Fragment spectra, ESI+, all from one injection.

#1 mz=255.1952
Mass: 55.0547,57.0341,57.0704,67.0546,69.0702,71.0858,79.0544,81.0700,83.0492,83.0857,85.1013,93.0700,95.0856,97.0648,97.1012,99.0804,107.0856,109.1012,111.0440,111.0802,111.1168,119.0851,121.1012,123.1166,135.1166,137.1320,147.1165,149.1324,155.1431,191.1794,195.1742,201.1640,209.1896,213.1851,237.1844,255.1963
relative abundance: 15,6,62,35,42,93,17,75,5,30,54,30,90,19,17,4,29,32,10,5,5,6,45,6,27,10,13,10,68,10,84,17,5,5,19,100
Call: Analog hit: 8-hydroxy-8-(3-octyloxiran-2-yl)octanoic acid | CCCCCCCCC1OC1C(O)CCCCCCC(=O)O | [M+H-H2O]+ | delta -42.0470 | -C3H6. That gives C15H27O3+. Treat the relationship as a lead only. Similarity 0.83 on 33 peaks. tR 5.6 min.
Fragment ions: 55.0547 = C4H7+; 57.0704 = C4H9+ (loss of C11H18O3); 67.0546 = C5H7+ (loss of C10H20O3); 69.0702 = C5H9+ (loss of C10H18O3); 71.0858 = C5H11+ (loss of C10H16O3); 79.0544 = C6H7+ (loss of C9H20O3); 81.0700 = C6H9+ (loss of C9H18O3); 83.0492 = C5H7O+ (loss of C10H20O2); 83.0857 = C6H11+ (loss of C9H16O3); 85.1013 = C6H13+ (loss of C9H14O3); 93.0700 = C7H9+ (loss of C8H18O3); 95.0856 = C7H11+ (loss of C8H16O3); 97.0648 = C6H9O+ (loss of C9H18O2); 97.1012 = C7H13+ (loss of C8H14O3); 99.0804 = C6H11O+ (loss of C9H16O2); 107.0856 = C8H11+ (loss of C7H16O3); 109.1012 = C8H13+ (loss of C7H14O3); 111.0802 = C7H11O+ (loss of C8H16O2); 119.0851 = C9H11+ (loss of C6H16O3); 121.1012 = C9H13+ (loss of C6H14O3); 123.1166 = C9H15+ (loss of C6H12O3); 135.1166 = C10H15+ (loss of C5H12O3); 137.1320 = C10H17+ (loss of C5H10O3); 149.1324 = C11H17+ (loss of C4H10O3); 155.1431 = C10H19O+ (loss of C5H8O2); 191.1794 = C14H23+ (loss of CH2O2 + H2O); 201.1640 = C15H21+ (loss of 3 H2O); 209.1896 = C14H25O+ (loss of CH2O2); 237.1844 = C15H25O2+ (loss of H2O); 255.1963 = precursor

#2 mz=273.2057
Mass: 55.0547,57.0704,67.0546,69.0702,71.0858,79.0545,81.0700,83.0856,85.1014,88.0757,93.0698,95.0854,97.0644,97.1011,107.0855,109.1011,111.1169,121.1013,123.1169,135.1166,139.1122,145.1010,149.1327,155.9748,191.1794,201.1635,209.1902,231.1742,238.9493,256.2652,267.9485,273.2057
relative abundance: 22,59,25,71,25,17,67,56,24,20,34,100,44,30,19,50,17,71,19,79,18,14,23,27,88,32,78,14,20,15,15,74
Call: C15H29O4+; most likely C15H28O4 as [M+H]+. No structure assigned. tR 5.6 min.
Fragment ions: 55.0547 = C4H7+; 57.0704 = C4H9+; 67.0546 = C5H7+; 69.0702 = C5H9+; 71.0858 = C5H11+; 79.0545 = C6H7+ (loss of C9H22O4); 81.0700 = C6H9+ (loss of C9H20O4); 83.0856 = C6H11+ (loss of C9H18O4); 85.1014 = C6H13+ (loss of C9H16O4); 93.0698 = C7H9+ (loss of C8H20O4); 95.0854 = C7H11+ (loss of C8H18O4); 97.0644 = C6H9O+ (loss of C9H20O3); 97.1011 = C7H13+ (loss of C8H16O4); 107.0855 = C8H11+ (loss of C7H18O4); 109.1011 = C8H13+ (loss of C7H16O4); 111.1169 = C8H15+ (loss of C7H14O4); 121.1013 = C9H13+ (loss of C6H16O4); 123.1169 = C9H15+ (loss of C6H14O4); 135.1166 = C10H15+ (loss of C5H14O4); 139.1122 = C9H15O+ (loss of C6H14O3); 145.1010 = C11H13+ (loss of C4H16O4); 149.1327 = C11H17+ (loss of C4H12O4); 191.1794 = C14H23+ (loss of CH6O4); 201.1635 = C15H21+ (loss of H8O4); 209.1902 = C14H25O+ (loss of CH2O2 + H2O); 273.2057 = precursor
Chance of each structure for C15H28O4 [M+H]+: Pentadecanedioic acid, O=C(O)CCCCCCCCCCCCCC(=O)O 0.46; not listed 0.54

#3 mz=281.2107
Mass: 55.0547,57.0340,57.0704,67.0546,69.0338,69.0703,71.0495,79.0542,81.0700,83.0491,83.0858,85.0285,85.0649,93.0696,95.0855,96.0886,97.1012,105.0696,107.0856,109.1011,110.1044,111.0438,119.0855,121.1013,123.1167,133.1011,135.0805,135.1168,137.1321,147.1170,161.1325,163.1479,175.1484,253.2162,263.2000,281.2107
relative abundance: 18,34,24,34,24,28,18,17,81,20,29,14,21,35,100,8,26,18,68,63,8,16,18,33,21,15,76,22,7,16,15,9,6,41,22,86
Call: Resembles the [M+H-H2O]+ spectrum of FA 18:1;O2 (m/z 297.2424); the precursor differs by -CH4. Ion formula C17H29O3+. The scaffold is a hypothesis. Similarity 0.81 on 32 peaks. tR 5.6 min.
Fragment ions: 55.0547 = C4H7+; 57.0340 = C3H5O+; 57.0704 = C4H9+; 67.0546 = C5H7+; 69.0338 = C4H5O+; 69.0703 = C5H9+; 71.0495 = C4H7O+; 79.0542 = C6H7+; 81.0700 = C6H9+; 83.0491 = C5H7O+ (loss of C12H22O2); 83.0858 = C6H11+ (loss of C11H18O3); 85.0649 = C5H9O+ (loss of C12H20O2); 93.0696 = C7H9+ (loss of C10H20O3); 95.0855 = C7H11+ (loss of C10H18O3); 97.1012 = C7H13+ (loss of C10H16O3); 105.0696 = C8H9+ (loss of C9H20O3); 107.0856 = C8H11+ (loss of C9H18O3); 109.1011 = C8H13+ (loss of C9H16O3); 119.0855 = C9H11+ (loss of C8H18O3); 121.1013 = C9H13+ (loss of C8H16O3); 123.1167 = C9H15+ (loss of C8H14O3); 133.1011 = C10H13+ (loss of C7H16O3); 135.0805 = C9H11O+ (loss of C8H18O2); 135.1168 = C10H15+ (loss of C7H14O3); 137.1321 = C10H17+ (loss of C7H12O3); 147.1170 = C11H15+ (loss of C6H14O3); 161.1325 = C12H17+ (loss of C5H12O3); 163.1479 = C12H19+ (loss of C5H10O3); 263.2000 = C17H27O2+ (loss of H2O); 281.2107 = precursor

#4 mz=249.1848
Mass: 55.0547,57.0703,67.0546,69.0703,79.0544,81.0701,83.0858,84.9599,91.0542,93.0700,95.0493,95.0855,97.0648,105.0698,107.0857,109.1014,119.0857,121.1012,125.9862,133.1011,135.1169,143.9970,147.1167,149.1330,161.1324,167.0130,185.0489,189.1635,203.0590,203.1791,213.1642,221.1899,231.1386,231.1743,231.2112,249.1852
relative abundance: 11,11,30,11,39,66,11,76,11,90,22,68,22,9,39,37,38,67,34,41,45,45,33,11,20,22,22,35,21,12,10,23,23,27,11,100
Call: The ion is C16H25O2+. tR 5.6 min.
Fragment ions: 55.0547 = C4H7+ (loss of C12H18O2); 57.0703 = C4H9+ (loss of C12H16O2); 67.0546 = C5H7+ (loss of C11H18O2); 69.0703 = C5H9+ (loss of C11H16O2); 79.0544 = C6H7+ (loss of C10H18O2); 81.0701 = C6H9+ (loss of C10H16O2); 83.0858 = C6H11+ (loss of C10H14O2); 91.0542 = C7H7+ (loss of C9H18O2); 93.0700 = C7H9+ (loss of C9H16O2); 95.0493 = C6H7O+ (loss of C10H18O); 95.0855 = C7H11+ (loss of C9H14O2); 97.0648 = C6H9O+ (loss of C10H16O); 105.0698 = C8H9+ (loss of C8H16O2); 107.0857 = C8H11+ (loss of C8H14O2); 109.1014 = C8H13+ (loss of C8H12O2); 119.0857 = C9H11+ (loss of C7H14O2); 121.1012 = C9H13+ (loss of C7H12O2); 133.1011 = C10H13+ (loss of C6H12O2); 135.1169 = C10H15+ (loss of C6H10O2); 147.1167 = C11H15+ (loss of C5H10O2); 149.1330 = C11H17+ (loss of C5H8O2); 161.1324 = C12H17+ (loss of C4H8O2); 189.1635 = C14H21+ (loss of C2H4O2); 203.1791 = C15H23+ (loss of CH2O2); 213.1642 = C16H21+ (loss of 2 H2O); 221.1899 = C15H25O+ (loss of CO); 231.1743 = C16H23O+ (loss of H2O); 249.1852 = precursor

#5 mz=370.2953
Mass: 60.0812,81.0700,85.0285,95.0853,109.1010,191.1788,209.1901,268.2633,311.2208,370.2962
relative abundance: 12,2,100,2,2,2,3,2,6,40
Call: acylcarnitine; CAR 14:1; C21H39NO4; [M+H]+. Double-bond position and branching are not determined. tR 5.6 min.
Fragment ions: 60.0812 = C3H10N+; 85.0285 = C4H5O2+; 311.2208 = C18H31O4+ (loss of C3H9N); 370.2962 = precursor

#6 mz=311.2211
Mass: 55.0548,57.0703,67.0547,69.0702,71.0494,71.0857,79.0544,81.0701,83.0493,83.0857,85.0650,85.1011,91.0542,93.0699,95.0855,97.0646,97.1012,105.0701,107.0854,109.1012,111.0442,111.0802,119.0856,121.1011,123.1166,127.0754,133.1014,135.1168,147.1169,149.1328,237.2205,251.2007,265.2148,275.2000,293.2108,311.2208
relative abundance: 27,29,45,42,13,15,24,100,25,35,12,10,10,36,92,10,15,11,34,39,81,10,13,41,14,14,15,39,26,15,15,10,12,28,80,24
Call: The ion is C18H31O4+. tR 5.7 min.
Fragment ions: 55.0548 = C4H7+; 57.0703 = C4H9+; 67.0547 = C5H7+; 69.0702 = C5H9+; 71.0494 = C4H7O+; 71.0857 = C5H11+; 79.0544 = C6H7+; 81.0701 = C6H9+; 83.0493 = C5H7O+; 83.0857 = C6H11+; 85.0650 = C5H9O+; 85.1011 = C6H13+; 91.0542 = C7H7+; 93.0699 = C7H9+; 95.0855 = C7H11+; 97.0646 = C6H9O+; 97.1012 = C7H13+; 105.0701 = C8H9+; 107.0854 = C8H11+; 109.1012 = C8H13+; 111.0442 = C6H7O2+; 111.0802 = C7H11O+; 119.0856 = C9H11+ (loss of C9H20O4); 121.1011 = C9H13+ (loss of C9H18O4); 123.1166 = C9H15+ (loss of C9H16O4); 127.0754 = C7H11O2+ (loss of C11H20O2); 133.1014 = C10H13+ (loss of C8H18O4); 135.1168 = C10H15+ (loss of C8H16O4); 147.1169 = C11H15+ (loss of C7H16O4); 149.1328 = C11H17+ (loss of C7H14O4); 237.2205 = C16H29O+ (loss of C2H2O3); 251.2007 = C16H27O2+ (loss of C2H4O2); 275.2000 = C18H27O2+ (loss of 2 H2O); 293.2108 = C18H29O3+ (loss of H2O); 311.2208 = precursor

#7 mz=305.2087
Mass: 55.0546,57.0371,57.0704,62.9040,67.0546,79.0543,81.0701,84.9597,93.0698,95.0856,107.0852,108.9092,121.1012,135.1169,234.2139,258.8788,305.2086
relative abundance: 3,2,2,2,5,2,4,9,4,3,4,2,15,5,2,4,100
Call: The ion is C17H30NaO3+. Another ion of the same compound would help confirm this. tR 5.7 min.
Fragment ions: 55.0546 = C4H7+; 57.0704 = C4H9+; 67.0546 = C5H7+; 79.0543 = C6H7+; 81.0701 = C6H9+; 93.0698 = C7H9+; 95.0856 = C7H11+; 107.0852 = C8H11+ (loss of C9H19NaO3); 121.1012 = C9H13+ (loss of C8H17NaO3); 135.1169 = C10H15+ (loss of C7H15NaO3); 305.2086 = precursor

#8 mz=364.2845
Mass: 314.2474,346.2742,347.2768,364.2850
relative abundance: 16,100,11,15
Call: C22H38NO3+; most likely C22H37NO3 as [M+H]+. No structure assigned. tR 5.7 min.
Fragment ions: 314.2474 = C21H32NO+ (loss of CH6O2); 346.2742 = C22H36NO2+ (loss of H2O); 364.2850 = precursor

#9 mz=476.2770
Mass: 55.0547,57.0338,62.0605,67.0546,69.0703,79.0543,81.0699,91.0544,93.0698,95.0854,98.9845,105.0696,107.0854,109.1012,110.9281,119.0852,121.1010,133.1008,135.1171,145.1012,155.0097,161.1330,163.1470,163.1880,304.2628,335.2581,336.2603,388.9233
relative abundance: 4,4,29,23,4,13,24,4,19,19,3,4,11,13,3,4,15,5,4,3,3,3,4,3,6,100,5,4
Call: Fragments are those of a lysophosphatidylethanolamine. Mass fits LPE 18:3, C23H42NO7P, as [M+H]+. tR 5.7 min.
Fragment ions: 62.0605 = C2H8NO+; 67.0546 = C5H7+; 69.0703 = C5H9+; 79.0543 = C6H7+; 81.0699 = C6H9+; 91.0544 = C7H7+; 93.0698 = C7H9+; 95.0854 = C7H11+; 105.0696 = C8H9+; 107.0854 = C8H11+; 109.1012 = C8H13+; 121.1010 = C9H13+; 133.1008 = C10H13+; 304.2628 = C20H34NO+ (loss of C3H9O6P); 335.2581 = C21H35O3+ (loss of C2H8NO4P)

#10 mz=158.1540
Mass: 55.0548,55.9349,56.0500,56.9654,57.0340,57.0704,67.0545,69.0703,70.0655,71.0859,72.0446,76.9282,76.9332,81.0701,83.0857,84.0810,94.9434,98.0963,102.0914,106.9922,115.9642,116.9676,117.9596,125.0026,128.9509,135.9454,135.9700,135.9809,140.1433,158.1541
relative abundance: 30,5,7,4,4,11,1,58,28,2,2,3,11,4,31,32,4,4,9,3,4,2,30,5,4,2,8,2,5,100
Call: The ion is C9H20NO+. tR 5.7 min.
Fragment ions: 55.0548 = C4H7+ (loss of C5H13NO); 56.0500 = C3H6N+ (loss of C6H14O); 57.0340 = C3H5O+ (loss of C6H15N); 57.0704 = C4H9+ (loss of C5H11NO); 69.0703 = C5H9+ (loss of C4H11NO); 70.0655 = C4H8N+ (loss of C5H12O); 72.0446 = C3H6NO+ (loss of C6H14); 81.0701 = C6H9+ (loss of C3H11NO); 83.0857 = C6H11+ (loss of C3H9NO); 84.0810 = C5H10N+ (loss of C4H10O); 98.0963 = C6H12N+ (loss of C3H8O); 102.0914 = C5H12NO+ (loss of C4H8); 140.1433 = C9H18N+ (loss of H2O); 158.1541 = precursor

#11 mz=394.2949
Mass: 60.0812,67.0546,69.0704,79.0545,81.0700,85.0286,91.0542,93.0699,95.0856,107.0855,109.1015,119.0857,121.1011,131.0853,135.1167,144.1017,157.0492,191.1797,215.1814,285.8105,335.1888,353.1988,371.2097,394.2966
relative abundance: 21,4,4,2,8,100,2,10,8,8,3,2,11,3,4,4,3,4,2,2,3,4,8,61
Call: The ion is C23H40NO4+. Class: Fatty Acyls. tR 5.7 min.
Fragment ions: 60.0812 = C3H10N+; 67.0546 = C5H7+; 81.0700 = C6H9+; 85.0286 = C4H5O2+; 93.0699 = C7H9+; 95.0856 = C7H11+; 107.0855 = C8H11+; 121.1011 = C9H13+; 135.1167 = C10H15+; 144.1017 = C7H14NO2+; 191.1797 = C14H23+; 394.2966 = precursor

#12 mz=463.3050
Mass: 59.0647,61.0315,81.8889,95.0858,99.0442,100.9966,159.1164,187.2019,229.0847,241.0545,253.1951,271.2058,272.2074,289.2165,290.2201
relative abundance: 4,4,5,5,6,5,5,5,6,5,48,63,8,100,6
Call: C27H43O6+; most likely C27H42O6 as [M+H]+. No structure assigned. tR 5.7 min.
Fragment ions: 95.0858 = C7H11+; 99.0442 = C5H7O2+; 159.1164 = C12H15+; 253.1951 = C19H25+; 271.2058 = C19H27O+ (loss of C8H16O5); 289.2165 = C19H29O2+ (loss of C8H14O4)

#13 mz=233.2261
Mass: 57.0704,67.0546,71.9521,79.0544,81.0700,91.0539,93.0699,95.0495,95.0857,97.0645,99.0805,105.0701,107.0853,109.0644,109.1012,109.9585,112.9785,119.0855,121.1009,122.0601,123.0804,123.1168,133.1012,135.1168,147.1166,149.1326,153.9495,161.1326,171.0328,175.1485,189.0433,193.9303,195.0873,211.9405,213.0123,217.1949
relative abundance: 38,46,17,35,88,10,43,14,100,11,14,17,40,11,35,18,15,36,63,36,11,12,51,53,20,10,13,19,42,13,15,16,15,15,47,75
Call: The ion is C17H29+. tR 5.8 min.
Fragment ions: 57.0704 = C4H9+ (loss of C13H20); 67.0546 = C5H7+ (loss of C12H22); 79.0544 = C6H7+ (loss of C11H22); 81.0700 = C6H9+ (loss of C11H20); 91.0539 = C7H7+ (loss of C10H22); 93.0699 = C7H9+ (loss of C10H20); 95.0857 = C7H11+ (loss of C10H18); 105.0701 = C8H9+ (loss of C9H20); 107.0853 = C8H11+ (loss of C9H18); 109.1012 = C8H13+ (loss of C9H16); 119.0855 = C9H11+ (loss of C8H18); 121.1009 = C9H13+ (loss of C8H16); 123.1168 = C9H15+ (loss of C8H14); 133.1012 = C10H13+ (loss of C7H16); 135.1168 = C10H15+ (loss of C7H14); 147.1166 = C11H15+ (loss of C6H14); 149.1326 = C11H17+ (loss of C6H12); 161.1326 = C12H17+ (loss of C5H12); 175.1485 = C13H19+ (loss of C4H10); 217.1949 = C16H25+ (loss of CH4)

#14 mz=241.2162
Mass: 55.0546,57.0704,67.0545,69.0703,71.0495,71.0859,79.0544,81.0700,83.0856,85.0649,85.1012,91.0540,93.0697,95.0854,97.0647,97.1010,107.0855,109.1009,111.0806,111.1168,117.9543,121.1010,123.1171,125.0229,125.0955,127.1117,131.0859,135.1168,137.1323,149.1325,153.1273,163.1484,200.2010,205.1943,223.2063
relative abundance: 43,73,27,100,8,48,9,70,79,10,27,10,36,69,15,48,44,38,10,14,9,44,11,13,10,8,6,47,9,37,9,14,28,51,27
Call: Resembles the [M+H-H2O]+ spectrum of 16-hydroxypalmitic acid (O=C(O)CCCCCCCCCCCCCCCO, m/z 255.2319); the precursor differs by -CH2. That gives C15H29O2+. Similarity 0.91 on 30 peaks. tR 5.8 min.
Fragment ions: 55.0546 = C4H7+ (loss of C11H22O2); 57.0704 = C4H9+ (loss of C11H20O2); 67.0545 = C5H7+ (loss of C10H22O2); 69.0703 = C5H9+ (loss of C10H20O2); 71.0495 = C4H7O+ (loss of C11H22O); 71.0859 = C5H11+ (loss of C10H18O2); 79.0544 = C6H7+ (loss of C9H22O2); 81.0700 = C6H9+ (loss of C9H20O2); 83.0856 = C6H11+ (loss of C9H18O2); 85.0649 = C5H9O+ (loss of C10H20O); 85.1012 = C6H13+ (loss of C9H16O2); 91.0540 = C7H7+ (loss of C8H22O2); 93.0697 = C7H9+ (loss of C8H20O2); 95.0854 = C7H11+ (loss of C8H18O2); 97.0647 = C6H9O+ (loss of C9H20O); 97.1010 = C7H13+ (loss of C8H16O2); 107.0855 = C8H11+ (loss of C7H18O2); 109.1009 = C8H13+ (loss of C7H16O2); 111.0806 = C7H11O+ (loss of C8H18O); 111.1168 = C8H15+ (loss of C7H14O2); 121.1010 = C9H13+ (loss of C6H16O2); 123.1171 = C9H15+ (loss of C6H14O2); 125.0955 = C8H13O+ (loss of C7H16O); 137.1323 = C10H17+ (loss of C5H12O2); 153.1273 = C10H17O+ (loss of C5H12O); 163.1484 = C12H19+ (loss of C3H10O2); 205.1943 = C15H25+ (loss of 2 H2O); 223.2063 = C15H27O+ (loss of H2O)

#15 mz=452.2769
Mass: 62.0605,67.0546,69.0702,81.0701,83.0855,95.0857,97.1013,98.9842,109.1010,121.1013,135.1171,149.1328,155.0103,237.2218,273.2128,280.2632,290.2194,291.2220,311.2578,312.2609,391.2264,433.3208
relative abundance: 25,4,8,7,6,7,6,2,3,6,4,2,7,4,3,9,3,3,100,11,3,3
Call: [M+H]+ of LPE 16:1, C21H42NO7P (rule-based lipid annotation). tR 5.8 min.
Fragment ions: 62.0605 = C2H8NO+; 69.0702 = C5H9+; 81.0701 = C6H9+; 83.0855 = C6H11+; 95.0857 = C7H11+; 97.1013 = C7H13+; 121.1013 = C9H13+; 155.0103 = C3H8O5P+; 237.2218 = C16H29O+; 280.2632 = C18H34NO+ (loss of C3H9O6P); 311.2578 = C19H35O3+ (loss of C2H8NO4P)

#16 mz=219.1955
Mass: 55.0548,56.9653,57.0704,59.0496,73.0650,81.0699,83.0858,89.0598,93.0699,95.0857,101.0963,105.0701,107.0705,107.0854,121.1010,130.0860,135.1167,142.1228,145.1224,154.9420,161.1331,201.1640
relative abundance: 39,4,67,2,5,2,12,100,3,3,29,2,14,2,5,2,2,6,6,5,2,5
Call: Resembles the [M+H]+ spectrum of Tetraethyleneglycol monobutyl ether (CCCCOCCOCCOCCOCCO, m/z 251.1853); the precursor differs by -O2. So [M+H]+ of C12H26O3. The formula is firmer than the structure. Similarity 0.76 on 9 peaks. tR 5.8 min.
Fragment ions: 55.0548 = C4H7+ (loss of C8H20O3); 57.0704 = C4H9+ (loss of C8H18O3); 59.0496 = C3H7O+ (loss of C9H20O2); 73.0650 = C4H9O+ (loss of C8H18O2); 83.0858 = C6H11+ (loss of C6H16O3); 101.0963 = C6H13O+ (loss of C6H14O2); 107.0705 = C4H11O3+ (loss of C8H16); 145.1224 = C8H17O2+ (loss of C4H10O)

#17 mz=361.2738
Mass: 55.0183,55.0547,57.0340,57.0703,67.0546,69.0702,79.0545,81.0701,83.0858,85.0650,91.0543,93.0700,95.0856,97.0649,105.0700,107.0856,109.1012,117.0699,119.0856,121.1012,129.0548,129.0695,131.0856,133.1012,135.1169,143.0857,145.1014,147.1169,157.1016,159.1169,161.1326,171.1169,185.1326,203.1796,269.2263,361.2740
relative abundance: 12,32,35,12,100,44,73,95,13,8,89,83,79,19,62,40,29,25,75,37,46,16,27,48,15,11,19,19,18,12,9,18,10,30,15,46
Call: The ion is C23H37O3+. tR 5.8 min.
Fragment ions: 55.0183 = C3H3O+; 55.0547 = C4H7+; 57.0340 = C3H5O+; 57.0703 = C4H9+; 67.0546 = C5H7+; 69.0702 = C5H9+; 79.0545 = C6H7+; 81.0701 = C6H9+; 83.0858 = C6H11+; 85.0650 = C5H9O+; 91.0543 = C7H7+; 93.0700 = C7H9+; 95.0856 = C7H11+; 97.0649 = C6H9O+; 105.0700 = C8H9+; 107.0856 = C8H11+; 109.1012 = C8H13+; 117.0699 = C9H9+; 119.0856 = C9H11+; 121.1012 = C9H13+; 129.0548 = C6H9O3+; 129.0695 = C10H9+; 131.0856 = C10H11+; 133.1012 = C10H13+; 135.1169 = C10H15+; 143.0857 = C11H11+; 145.1014 = C11H13+; 147.1169 = C11H15+; 157.1016 = C12H13+; 159.1169 = C12H15+; 161.1326 = C12H17+; 171.1169 = C13H15+ (loss of C10H22O3); 185.1326 = C14H17+ (loss of C9H20O3); 203.1796 = C15H23+ (loss of C8H14O3); 269.2263 = C20H29+ (loss of C3H8O3); 361.2740 = precursor

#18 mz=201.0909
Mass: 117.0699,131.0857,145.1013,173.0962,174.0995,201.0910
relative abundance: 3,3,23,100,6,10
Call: The ion is C13H13O2+. tR 5.9 min.
Fragment ions: 145.1013 = C11H13+ (loss of C2O2); 173.0962 = C12H13O+ (loss of CO); 201.0910 = precursor

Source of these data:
Species: Mus musculus
Mass spectrometer: Q Exactive
Method: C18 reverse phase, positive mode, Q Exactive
Health: healthy
Treatment: control (no sleep deprivation)
Strain: C57BL/6N
Material: serum
Extract: methanol-water (4:1)
Title: ONR Primary - plasma
Keywords: sleep, GNPS, plasma, metabolomics
Repository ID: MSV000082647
